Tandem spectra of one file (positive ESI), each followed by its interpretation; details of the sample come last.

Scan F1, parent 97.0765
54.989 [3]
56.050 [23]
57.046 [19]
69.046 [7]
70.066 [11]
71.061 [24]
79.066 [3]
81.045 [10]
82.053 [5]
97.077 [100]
Ion formula C5H9N2+; adduct and structure open. RT 0.9 min. Collision energy 35.
Annotated peaks: m/z 56.050 C3H6N+ (loss of C2H3N); m/z 57.046 C2H5N2+ (loss of C3H4); m/z 69.046 C3H5N2+ (loss of C2H4); m/z 70.066 C4H8N+ (loss of HCN); m/z 71.061 C3H7N2+ (loss of C2H2); m/z 81.045 C4H5N2+ (loss of CH4); m/z 97.077 precursor

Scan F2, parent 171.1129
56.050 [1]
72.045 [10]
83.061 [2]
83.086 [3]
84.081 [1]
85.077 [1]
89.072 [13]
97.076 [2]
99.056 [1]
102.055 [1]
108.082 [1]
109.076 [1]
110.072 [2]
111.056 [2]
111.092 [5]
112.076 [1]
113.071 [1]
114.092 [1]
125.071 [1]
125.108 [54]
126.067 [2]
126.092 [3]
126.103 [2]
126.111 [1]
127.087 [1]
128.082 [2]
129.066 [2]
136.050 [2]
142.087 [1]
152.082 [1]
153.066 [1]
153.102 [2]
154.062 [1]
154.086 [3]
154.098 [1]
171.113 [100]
Ion formula C8H15N2O2+; adduct and structure open. RT 0.9 min. Collision energy 35.
Annotated peaks: m/z 72.045 C3H6NO+ (loss of C5H9NO); m/z 83.086 C6H11+ (loss of C2H4N2O2); m/z 89.072 C3H9N2O+ (loss of C5H6O); m/z 111.092 C6H11N2+ (loss of C2H4O2); m/z 125.108 C7H13N2+ (loss of CH2O2); m/z 126.092 C7H12NO+ (loss of CH3NO); m/z 153.102 C8H13N2O+ (loss of H2O); m/z 154.086 C8H12NO2+ (loss of NH3); m/z 171.113 precursor

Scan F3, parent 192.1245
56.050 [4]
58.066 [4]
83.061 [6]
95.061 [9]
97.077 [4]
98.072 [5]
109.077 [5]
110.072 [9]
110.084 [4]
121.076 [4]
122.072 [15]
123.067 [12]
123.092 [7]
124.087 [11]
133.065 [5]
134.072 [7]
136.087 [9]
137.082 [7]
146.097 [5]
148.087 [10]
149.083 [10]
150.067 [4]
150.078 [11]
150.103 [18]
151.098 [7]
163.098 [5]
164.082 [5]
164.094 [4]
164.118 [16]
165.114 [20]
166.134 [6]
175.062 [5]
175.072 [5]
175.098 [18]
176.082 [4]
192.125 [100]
Tentative composition C9H14N5+. RT 0.9 min. Collision energy 35.
Annotated peaks: m/z 56.050 C3H6N+; m/z 58.066 C3H8N+; m/z 83.061 C4H7N2+; m/z 95.061 C5H7N2+ (loss of C4H7N3); m/z 97.077 C5H9N2+ (loss of C4H5N3); m/z 98.072 C4H8N3+ (loss of C5H6N2); m/z 109.077 C6H9N2+ (loss of C3H5N3); m/z 110.072 C5H8N3+ (loss of C4H6N2); m/z 121.076 C7H9N2+ (loss of C2H5N3); m/z 122.072 C6H8N3+ (loss of C3H6N2); m/z 123.067 C5H7N4+ (loss of C4H7N); m/z 123.092 C7H11N2+ (loss of C2H3N3); m/z 124.087 C6H10N3+ (loss of C3H4N2); m/z 134.072 C7H8N3+ (loss of C2H6N2); m/z 136.087 C7H10N3+ (loss of C2H4N2); m/z 137.082 C6H9N4+ (loss of C3H5N); m/z 148.087 C8H10N3+ (loss of CH4N2); m/z 149.083 C7H9N4+ (loss of C2H5N); m/z 150.078 C6H8N5+ (loss of C3H6); m/z 150.103 C8H12N3+ (loss of CH2N2); m/z 151.098 C7H11N4+ (loss of C2H3N); m/z 163.098 C8H11N4+ (loss of CH3N); m/z 164.094 C7H10N5+ (loss of C2H4); m/z 165.114 C8H13N4+ (loss of HCN); m/z 175.098 C9H11N4+ (loss of NH3); m/z 192.125 precursor

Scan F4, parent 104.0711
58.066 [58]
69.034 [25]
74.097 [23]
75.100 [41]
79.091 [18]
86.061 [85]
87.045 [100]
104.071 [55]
C4H10NO2+; most likely C4H9NO2 as [M+H]+. No structure assigned. RT 1.0 min. Collision energy 35.
Annotated peaks: m/z 58.066 C3H8N+ (loss of CH2O2); m/z 69.034 C4H5O+ (loss of H2O + NH3); m/z 86.061 C4H8NO+ (loss of H2O); m/z 87.045 C4H7O2+ (loss of NH3); m/z 104.071 precursor
Ranked candidates for C4H9NO2 [M+H]+: 3-aminoisobutanoic acid, CC(CN)C(=O)O, p=0.38; gamma-Aminobutyric acid, NCCCC(=O)O, p=0.08; not listed, p=0.54

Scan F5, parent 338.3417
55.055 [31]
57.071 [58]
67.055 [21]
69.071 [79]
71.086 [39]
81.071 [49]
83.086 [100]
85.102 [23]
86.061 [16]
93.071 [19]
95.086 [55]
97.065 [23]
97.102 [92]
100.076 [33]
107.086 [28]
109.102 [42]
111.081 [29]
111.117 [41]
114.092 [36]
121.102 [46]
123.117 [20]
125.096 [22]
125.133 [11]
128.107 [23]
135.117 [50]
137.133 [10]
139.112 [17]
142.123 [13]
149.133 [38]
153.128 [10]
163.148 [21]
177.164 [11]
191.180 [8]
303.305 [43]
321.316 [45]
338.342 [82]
Ion formula C22H44NO+; adduct and structure open. May be an in-source fragment. RT 1.0 min. Collision energy 35.
Annotated peaks: m/z 55.055 C4H7+; m/z 57.071 C4H9+; m/z 67.055 C5H7+; m/z 69.071 C5H9+; m/z 71.086 C5H11+; m/z 81.071 C6H9+; m/z 83.086 C6H11+; m/z 85.102 C6H13+; m/z 86.061 C4H8NO+; m/z 93.071 C7H9+; m/z 95.086 C7H11+; m/z 97.065 C6H9O+; m/z 97.102 C7H13+; m/z 100.076 C5H10NO+; m/z 107.086 C8H11+; m/z 109.102 C8H13+; m/z 111.081 C7H11O+; m/z 111.117 C8H15+; m/z 114.092 C6H12NO+; m/z 121.102 C9H13+; m/z 123.117 C9H15+; m/z 125.096 C8H13O+; m/z 125.133 C9H17+; m/z 128.107 C7H14NO+; m/z 135.117 C10H15+; m/z 137.133 C10H17+; m/z 139.112 C9H15O+; m/z 142.123 C8H16NO+; m/z 149.133 C11H17+; m/z 153.128 C10H17O+; m/z 163.148 C12H19+; m/z 177.164 C13H21+; m/z 303.305 C22H39+ (loss of H2O + NH3); m/z 321.316 C22H41O+ (loss of NH3); m/z 338.342 precursor

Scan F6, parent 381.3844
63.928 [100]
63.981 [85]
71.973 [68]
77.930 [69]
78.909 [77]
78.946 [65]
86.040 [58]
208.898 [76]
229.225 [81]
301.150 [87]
No annotation. RT 1.0 min. Collision energy 35.

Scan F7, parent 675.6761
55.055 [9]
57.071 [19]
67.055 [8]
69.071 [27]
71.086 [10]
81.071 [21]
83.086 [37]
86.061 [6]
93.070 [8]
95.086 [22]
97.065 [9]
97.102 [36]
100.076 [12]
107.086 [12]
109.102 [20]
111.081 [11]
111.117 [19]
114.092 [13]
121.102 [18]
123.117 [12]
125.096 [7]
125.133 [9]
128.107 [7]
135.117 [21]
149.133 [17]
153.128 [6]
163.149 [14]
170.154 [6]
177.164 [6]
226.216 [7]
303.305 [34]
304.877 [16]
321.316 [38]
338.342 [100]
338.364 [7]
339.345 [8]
Ion formula C44H87N2O2+; adduct and structure open. Likely class: Fatty Acyls. RT 1.0 min. Collision energy 35.
Annotated peaks: m/z 55.055 C4H7+; m/z 57.071 C4H9+; m/z 67.055 C5H7+; m/z 69.071 C5H9+; m/z 71.086 C5H11+; m/z 81.071 C6H9+; m/z 83.086 C6H11+; m/z 86.061 C4H8NO+; m/z 93.070 C7H9+; m/z 95.086 C7H11+; m/z 97.065 C6H9O+; m/z 97.102 C7H13+; m/z 100.076 C5H10NO+; m/z 107.086 C8H11+; m/z 109.102 C8H13+; m/z 111.081 C7H11O+; m/z 111.117 C8H15+; m/z 114.092 C6H12NO+; m/z 121.102 C9H13+; m/z 123.117 C9H15+; m/z 125.096 C8H13O+; m/z 125.133 C9H17+; m/z 128.107 C7H14NO+; m/z 135.117 C10H15+; m/z 149.133 C11H17+; m/z 153.128 C10H17O+; m/z 163.149 C12H19+; m/z 170.154 C10H20NO+; m/z 177.164 C13H21+; m/z 303.305 C22H39+; m/z 321.316 C22H41O+; m/z 338.342 C22H44NO+

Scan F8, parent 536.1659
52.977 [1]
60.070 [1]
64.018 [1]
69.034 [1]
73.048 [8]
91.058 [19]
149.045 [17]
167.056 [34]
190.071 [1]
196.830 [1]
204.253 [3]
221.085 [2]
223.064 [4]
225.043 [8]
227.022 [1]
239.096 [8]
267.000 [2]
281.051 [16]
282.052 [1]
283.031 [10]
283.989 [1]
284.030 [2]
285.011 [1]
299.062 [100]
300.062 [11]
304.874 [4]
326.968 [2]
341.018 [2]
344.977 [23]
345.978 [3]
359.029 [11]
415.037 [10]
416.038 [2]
No annotation. RT 1.1 min. Collision energy 35.

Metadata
Organism or sample type: Bacteroides thetaiotaomicron
MS platform: Thermo Q-Exactive HF
Study design: Stable isotope-resolved metabolomics of polyamine biosynthesis by gut microbes. Fecal microbes from healthy humans and mice, and single Bacteroides strains, were incubated anaerobically with 13C-labelled inulin. Human and mouse microbiomes are compared.
Sample metadata: treatment: 13C-labelled inulin tracer; method: HILIC-HRMS; material: microbial cells; strain: ATCC 29148; time: 24 h
Data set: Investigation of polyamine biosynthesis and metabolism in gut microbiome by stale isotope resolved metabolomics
